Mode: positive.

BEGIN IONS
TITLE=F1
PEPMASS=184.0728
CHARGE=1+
60.0816 7 C3H10N+
86.0970 33 C5H12N+ loss of H3PO4
125.0000 19
139.1228 1
184.0733 100
END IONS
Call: Ion formula C5H15NO4P+; adduct and structure open. Possibly formed in the source. Estimated probability 1.00. tR 737 s.

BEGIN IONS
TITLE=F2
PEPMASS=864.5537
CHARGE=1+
60.0816 3
86.0970 12 C5H12N+
104.1074 2
125.0000 6
184.0734 100
185.0769 12
186.0778 4
846.5407 3
864.5569 23 precursor
END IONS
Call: The ion is best explained as C51H79NO8P+. tR 739 s.

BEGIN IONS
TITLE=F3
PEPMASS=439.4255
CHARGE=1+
71.0724 4
71.0767 1
140.1434 33 C9H18N+
157.1705 2 C9H21N2+
391.4047 12 C26H51N2+ loss of CH4O2
403.4056 1
421.4157 23 C27H53N2O+ loss of H2O
439.4259 100 precursor
END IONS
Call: Ion formula C27H55N2O2+; adduct and structure open. Estimated probability 0.99. tR 743 s.

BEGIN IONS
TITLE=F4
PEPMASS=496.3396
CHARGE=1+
60.0817 4 C3H10N+
86.0970 14 C5H12N+
104.1075 62 C5H14NO+
125.0000 4
184.0734 91
313.2735 3
478.3287 3
496.3399 100 precursor
END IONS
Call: Level 3: LPC 16:0 | C24H50NO7P | [M+H]+. tR 744 s.

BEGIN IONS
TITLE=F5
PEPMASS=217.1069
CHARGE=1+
83.0497 4
89.0603 17 C4H9O2+
101.0601 5 C5H9O2+
111.0443 53 C6H7O2+
127.0759 3
129.0548 15 C6H9O3+ loss of C4H8O2
155.0702 75 C8H11O3+ loss of C2H6O2
173.0810 100 C8H13O4+ loss of C2H4O
199.0971 5 C10H15O4+ loss of H2O
217.1072 80 precursor
END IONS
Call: Ion formula C10H17O5+; adduct and structure open. Estimated probability 0.99. tR 749 s.

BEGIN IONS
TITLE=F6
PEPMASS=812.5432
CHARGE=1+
60.0816 3
86.0970 13 C5H12N+
104.1074 2
124.9999 6
184.0734 100
794.5325 3
812.5437 26 precursor
END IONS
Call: Ion formula C44H79NO10P+; adduct and structure open. Estimated probability 0.97. tR 751 s.

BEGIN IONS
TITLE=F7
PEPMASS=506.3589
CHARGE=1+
57.0708 3 C4H9+
69.0456 2
71.0738 3
71.0863 2 C5H11+
81.0706 2 C6H9+
85.1018 2 C6H13+
86.0970 44 C5H12N+
95.0862 2 C7H11+
97.1018 2 C7H13+
109.0766 1
109.1016 2 C8H13+
125.0001 10
151.1226 4
152.1308 1
163.0154 14 C5H8O4P+
181.0264 4 C5H10O5P+
184.0733 27
264.2682 12
408.3828 3
447.2869 4
488.3501 9 C26H51NO5P+ loss of H2O
506.3604 100 precursor
END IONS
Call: Ion formula C26H53NO6P+; adduct and structure open. Likely class: Glycerophospholipids. Estimated probability 1.00. tR 752 s.

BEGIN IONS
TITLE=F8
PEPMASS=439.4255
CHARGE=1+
50.9124 4
81.8957 5
140.1437 30 C9H18N+
203.1199 5
324.2327 5
391.4045 10
421.4159 11 C27H53N2O+ loss of H2O
439.4254 100 precursor
END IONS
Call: Ion formula C27H55N2O2+; adduct and structure open. Estimated probability 0.99. tR 754 s.

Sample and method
MS platform: Q Exactive
Run details: method: reverse phase LC, Q Exactive, positive mode; run type: standard; material: lipid standard mix
Project: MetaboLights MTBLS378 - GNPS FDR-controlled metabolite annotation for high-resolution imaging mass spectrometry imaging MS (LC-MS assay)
